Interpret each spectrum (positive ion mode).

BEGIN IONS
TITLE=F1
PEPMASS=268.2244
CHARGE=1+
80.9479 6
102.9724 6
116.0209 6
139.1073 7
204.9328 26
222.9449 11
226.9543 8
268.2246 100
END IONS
Unknown. Observed at 313 s.

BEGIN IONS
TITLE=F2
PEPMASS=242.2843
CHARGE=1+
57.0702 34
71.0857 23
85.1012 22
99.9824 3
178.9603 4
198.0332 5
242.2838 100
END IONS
The ion is C16H36N+. Observed at 411 s.
Peaks: 57.0702 C4H9+ (loss of C12H27N); 71.0857 C5H11+ (loss of C11H25N); 85.1012 C6H13+ (loss of C10H23N); 242.2838 C16H36N+ (precursor)

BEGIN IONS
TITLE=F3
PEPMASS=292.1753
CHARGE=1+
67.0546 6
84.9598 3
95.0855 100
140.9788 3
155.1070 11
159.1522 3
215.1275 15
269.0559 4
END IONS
Likely formula C13H22O6 ([M+NH4]+, ion C13H26NO6+). Likely class: Carboxylic acids and derivatives. Observed at 345 s.
Peaks: 67.0546 C5H7+; 95.0855 C7H11+ (loss of C6H15NO6); 155.1070 C9H15O2+ (loss of C4H11NO4); 215.1275 C11H19O4+ (loss of C2H7NO2)

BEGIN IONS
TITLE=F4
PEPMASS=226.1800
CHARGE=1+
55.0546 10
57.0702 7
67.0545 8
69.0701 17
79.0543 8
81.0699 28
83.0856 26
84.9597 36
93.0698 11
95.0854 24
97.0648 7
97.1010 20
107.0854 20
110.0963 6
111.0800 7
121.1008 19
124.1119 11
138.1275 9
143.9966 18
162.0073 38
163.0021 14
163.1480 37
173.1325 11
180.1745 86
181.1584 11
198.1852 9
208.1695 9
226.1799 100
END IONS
The ion is C13H24NO2+. Observed at 327 s.
Peaks: 55.0546 C4H7+ (loss of C9H17NO2); 57.0702 C4H9+ (loss of C9H15NO2); 67.0545 C5H7+ (loss of C8H17NO2); 69.0701 C5H9+ (loss of C8H15NO2); 79.0543 C6H7+ (loss of C7H17NO2); 81.0699 C6H9+ (loss of C7H15NO2); 83.0856 C6H11+ (loss of C7H13NO2); 93.0698 C7H9+ (loss of C6H15NO2); 95.0854 C7H11+ (loss of C6H13NO2); 97.0648 C6H9O+ (loss of C7H15NO); 97.1010 C7H13+ (loss of C6H11NO2); 107.0854 C8H11+ (loss of C5H13NO2); 110.0963 C7H12N+ (loss of C6H12O2); 111.0800 C7H11O+ (loss of C6H13NO); 121.1008 C9H13+ (loss of C4H11NO2); 124.1119 C8H14N+ (loss of C5H10O2); 138.1275 C9H16N+ (loss of C4H8O2); 163.1480 C12H19+ (loss of CH5NO2); 173.1325 C13H17+ (loss of 2 H2O + NH3); 180.1745 C12H22N+ (loss of CH2O2); 181.1584 C12H21O+ (loss of CH3NO); 198.1852 C12H24NO+ (loss of CO); 208.1695 C13H22NO+ (loss of H2O); 226.1799 C13H24NO2+ (precursor)

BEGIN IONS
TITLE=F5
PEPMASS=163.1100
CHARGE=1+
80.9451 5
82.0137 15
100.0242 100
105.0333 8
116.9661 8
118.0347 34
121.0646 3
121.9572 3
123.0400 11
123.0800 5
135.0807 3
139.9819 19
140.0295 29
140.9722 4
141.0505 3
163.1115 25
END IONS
No confident match or formula. Observed at 325 s.

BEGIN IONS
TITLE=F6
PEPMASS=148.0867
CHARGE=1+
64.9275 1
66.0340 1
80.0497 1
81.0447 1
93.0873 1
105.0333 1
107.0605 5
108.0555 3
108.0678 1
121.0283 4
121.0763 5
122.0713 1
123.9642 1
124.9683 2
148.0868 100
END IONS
The ion is C8H10N3+. Observed at 482 s.
Peaks: 66.0340 C4H4N+ (loss of C4H6N2); 80.0497 C5H6N+ (loss of C3H4N2); 81.0447 C4H5N2+ (loss of C4H5N); 107.0605 C6H7N2+ (loss of C2H3N); 108.0555 C5H6N3+ (loss of C3H4); 108.0678 C6H8N2+•; 121.0763 C7H9N2+ (loss of HCN); 122.0713 C6H8N3+ (loss of C2H2); 148.0868 C8H10N3+ (precursor)

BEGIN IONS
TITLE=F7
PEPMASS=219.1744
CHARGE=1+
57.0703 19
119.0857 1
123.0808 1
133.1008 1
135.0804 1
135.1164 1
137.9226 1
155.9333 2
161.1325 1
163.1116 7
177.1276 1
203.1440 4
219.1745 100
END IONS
The ion is C15H23O+. Observed at 444 s.
Peaks: 57.0703 C4H9+ (loss of C11H14O); 135.0804 C9H11O+ (loss of C6H12); 163.1116 C11H15O+ (loss of C4H8); 203.1440 C14H19O+ (loss of CH4); 219.1745 C15H23O+ (precursor)

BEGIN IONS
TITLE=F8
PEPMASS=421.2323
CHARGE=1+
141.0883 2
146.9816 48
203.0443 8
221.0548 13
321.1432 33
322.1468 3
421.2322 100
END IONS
Likely formula C18H39O7P ([M+Na]+, ion C18H39NaO7P+). Observed at 445 s.
Structure candidates for C18H39O7P [M+Na]+, most likely first: Tri(butoxyethyl)phosphate, CCCCOCCOP(=O)(OCCOCCCC)OCCOCCCC 0.17; none of these 0.83
Peaks: 141.0883 C6H14NaO2+; 146.9816 C2H5NaO4P+; 203.0443 C6H13NaO4P+; 221.0548 C6H15NaO5P+; 321.1432 C12H27NaO6P+ (loss of C6H12O); 421.2322 C18H39NaO7P+ (precursor)

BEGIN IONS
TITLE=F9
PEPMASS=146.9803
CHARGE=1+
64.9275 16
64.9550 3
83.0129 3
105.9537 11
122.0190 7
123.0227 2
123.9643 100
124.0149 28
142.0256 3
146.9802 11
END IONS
Unknown. Observed at 389 s.

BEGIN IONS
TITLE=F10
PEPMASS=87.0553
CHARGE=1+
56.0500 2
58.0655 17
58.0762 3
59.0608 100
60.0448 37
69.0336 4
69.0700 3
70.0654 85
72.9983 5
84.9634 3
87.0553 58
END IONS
Likely formula C3H6N2O ([M+H]+, ion C3H7N2O+). Observed at 469 s.
Structure candidates for C3H6N2O [M+H]+, most likely first: N-methanimidoyl-N-methylformamide, CN(C=N)C=O 0.31; 3-aminoazetidin-2-one, NC1CNC1=O 0.07; N-(methyliminomethyl)formamide, CN=CNC=O 0.05; none of these 0.57
Peaks: 59.0608 C2H7N2+ (loss of CO); 60.0448 C2H6NO+ (loss of HCN); 87.0553 C3H7N2O+ (precursor)

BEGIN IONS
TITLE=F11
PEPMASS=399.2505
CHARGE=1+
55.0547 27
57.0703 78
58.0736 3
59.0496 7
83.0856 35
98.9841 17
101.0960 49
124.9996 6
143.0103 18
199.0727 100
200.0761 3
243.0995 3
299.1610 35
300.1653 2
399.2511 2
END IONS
C18H39O7P, seen as [M+H]+; assigned to Tri(butoxyethyl)phosphate, CCCCOCCOP(=O)(OCCOCCCC)OCCOCCCC. Likely class: Organic phosphoric acids and derivatives. Observed at 444 s.
Structure candidates for C18H39O7P [M+H]+, most likely first: Tri(butoxyethyl)phosphate, CCCCOCCOP(=O)(OCCOCCCC)OCCOCCCC 0.97; none of these 0.03
Peaks: 55.0547 C4H7+; 57.0703 C4H9+; 59.0496 C3H7O+; 83.0856 C6H11+; 98.9841 H4O4P+; 101.0960 C6H13O+; 124.9996 C2H6O4P+; 143.0103 C2H8O5P+; 199.0727 C6H16O5P+; 299.1610 C12H28O6P+ (loss of C6H12O); 399.2511 C18H40O7P+ (precursor)

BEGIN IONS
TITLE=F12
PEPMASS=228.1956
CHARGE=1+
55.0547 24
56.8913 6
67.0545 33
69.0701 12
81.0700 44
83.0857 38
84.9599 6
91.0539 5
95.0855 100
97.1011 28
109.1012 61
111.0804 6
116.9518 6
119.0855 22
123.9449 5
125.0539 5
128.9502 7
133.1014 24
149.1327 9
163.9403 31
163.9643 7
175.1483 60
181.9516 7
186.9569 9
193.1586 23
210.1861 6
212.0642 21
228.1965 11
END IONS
The ion is C13H26NO2+. Observed at 353 s.
Peaks: 55.0547 C4H7+ (loss of C9H19NO2); 67.0545 C5H7+ (loss of C8H19NO2); 69.0701 C5H9+ (loss of C8H17NO2); 81.0700 C6H9+ (loss of C7H17NO2); 83.0857 C6H11+ (loss of C7H15NO2); 91.0539 C7H7+ (loss of C6H19NO2); 95.0855 C7H11+ (loss of C6H15NO2); 97.1011 C7H13+ (loss of C6H13NO2); 109.1012 C8H13+ (loss of C5H13NO2); 111.0804 C7H11O+ (loss of C6H15NO); 119.0855 C9H11+ (loss of C4H15NO2); 133.1014 C10H13+ (loss of C3H13NO2); 149.1327 C11H17+ (loss of C2H9NO2); 175.1483 C13H19+ (loss of 2 H2O + NH3); 193.1586 C13H21O+ (loss of H2O + NH3); 210.1861 C13H24NO+ (loss of H2O); 228.1965 C13H26NO2+ (precursor)

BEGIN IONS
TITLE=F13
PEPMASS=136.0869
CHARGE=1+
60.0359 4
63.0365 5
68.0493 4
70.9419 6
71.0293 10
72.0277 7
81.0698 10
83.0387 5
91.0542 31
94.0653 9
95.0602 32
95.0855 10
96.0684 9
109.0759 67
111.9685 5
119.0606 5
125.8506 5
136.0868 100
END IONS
The ion is C7H10N3+. Observed at 326 s.
Peaks: 68.0493 C4H6N+ (loss of C3H4N2); 81.0698 C6H9+ (loss of CHN3); 94.0653 C6H8N+ (loss of CH2N2); 95.0602 C5H7N2+ (loss of C2H3N); 109.0759 C6H9N2+ (loss of HCN); 119.0606 C7H7N2+ (loss of NH3); 136.0868 C7H10N3+ (precursor)

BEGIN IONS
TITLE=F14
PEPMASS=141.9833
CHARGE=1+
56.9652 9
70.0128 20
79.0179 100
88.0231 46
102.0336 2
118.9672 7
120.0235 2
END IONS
No confident match or formula. Observed at 396 s.

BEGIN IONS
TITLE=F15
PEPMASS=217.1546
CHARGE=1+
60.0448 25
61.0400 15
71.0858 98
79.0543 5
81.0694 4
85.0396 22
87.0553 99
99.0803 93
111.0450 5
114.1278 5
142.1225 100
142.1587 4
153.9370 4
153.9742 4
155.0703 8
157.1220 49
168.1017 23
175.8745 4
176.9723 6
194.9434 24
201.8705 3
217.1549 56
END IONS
Likely formula C10H20N2O3 ([M+H]+, ion C10H21N2O3+). Observed at 246 s.
Peaks: 60.0448 C2H6NO+ (loss of C8H15NO2); 71.0858 C5H11+ (loss of C5H10N2O3); 79.0543 C6H7+ (loss of C4H14N2O3); 81.0694 C6H9+ (loss of C4H12N2O3); 85.0396 C3H5N2O+ (loss of C7H16O2); 87.0553 C3H7N2O+ (loss of C7H14O2); 99.0803 C6H11O+ (loss of C4H10N2O2); 111.0450 C6H7O2+ (loss of C4H14N2O); 114.1278 C7H16N+ (loss of C3H5NO3); 142.1225 C8H16NO+ (loss of C2H5NO2); 157.1220 C9H17O2+ (loss of CH4N2O); 168.1017 C9H14NO2+ (loss of CH7NO); 217.1549 C10H21N2O3+ (precursor)

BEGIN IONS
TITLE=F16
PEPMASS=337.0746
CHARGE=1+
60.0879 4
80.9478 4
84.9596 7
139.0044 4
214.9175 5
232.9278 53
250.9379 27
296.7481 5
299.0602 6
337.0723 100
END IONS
No annotation. Observed at 411 s.

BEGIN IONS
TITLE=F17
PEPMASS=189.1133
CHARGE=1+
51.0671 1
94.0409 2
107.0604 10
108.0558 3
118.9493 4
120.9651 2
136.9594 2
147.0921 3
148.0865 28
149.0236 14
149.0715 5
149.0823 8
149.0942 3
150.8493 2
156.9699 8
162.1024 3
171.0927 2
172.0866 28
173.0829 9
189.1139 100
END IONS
The ion is C10H13N4+. Observed at 483 s.
Peaks: 94.0409 C4H4N3+ (loss of C6H9N); 107.0604 C6H7N2+ (loss of C4H6N2); 108.0558 C5H6N3+ (loss of C5H7N); 147.0921 C9H11N2+ (loss of CH2N2); 148.0865 C8H10N3+ (loss of C2H3N); 149.0823 C7H9N4+ (loss of C3H4); 149.0942 C8H11N3+•; 162.1024 C9H12N3+ (loss of HCN); 172.0866 C10H10N3+ (loss of NH3); 173.0829 C9H9N4+ (loss of CH4); 189.1139 C10H13N4+ (precursor)

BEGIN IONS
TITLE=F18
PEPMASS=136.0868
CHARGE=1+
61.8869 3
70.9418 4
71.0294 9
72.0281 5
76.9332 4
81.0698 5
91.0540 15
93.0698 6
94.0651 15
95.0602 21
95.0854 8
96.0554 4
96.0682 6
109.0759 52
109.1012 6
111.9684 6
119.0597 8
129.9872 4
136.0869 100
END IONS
The ion is C7H10N3+. Observed at 356 s.
Peaks: 81.0698 C6H9+ (loss of CHN3); 94.0651 C6H8N+ (loss of CH2N2); 95.0602 C5H7N2+ (loss of C2H3N); 96.0554 C4H6N3+ (loss of C3H4); 109.0759 C6H9N2+ (loss of HCN); 119.0597 C7H7N2+ (loss of NH3); 136.0869 C7H10N3+ (precursor)

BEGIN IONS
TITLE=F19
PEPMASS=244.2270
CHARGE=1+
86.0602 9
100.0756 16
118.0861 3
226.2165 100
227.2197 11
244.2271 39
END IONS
Likely formula C14H29NO2 ([M+H]+, ion C14H30NO2+). Observed at 318 s.
Peaks: 86.0602 C4H8NO+ (loss of C10H22O); 100.0756 C5H10NO+ (loss of C9H20O); 226.2165 C14H28NO+ (loss of H2O); 244.2271 C14H30NO2+ (precursor)

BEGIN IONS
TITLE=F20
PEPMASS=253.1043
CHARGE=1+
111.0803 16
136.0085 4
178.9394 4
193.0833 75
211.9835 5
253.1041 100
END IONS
The ion is C11H18NaO5+. Observed at 278 s.
Peaks: 111.0803 C7H11O+ (loss of C4H7NaO4); 193.0833 C9H14NaO3+ (loss of C2H4O2); 253.1041 C11H18NaO5+ (precursor)

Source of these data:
Source given for the study: food fermentation metagenome
MS platform: Q Exactive
Preparation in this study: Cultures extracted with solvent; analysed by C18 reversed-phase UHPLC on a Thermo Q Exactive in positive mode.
Method: C18 RP-UHPLC positive, Q Exactive
Study: cheese cultures - Jan 2018
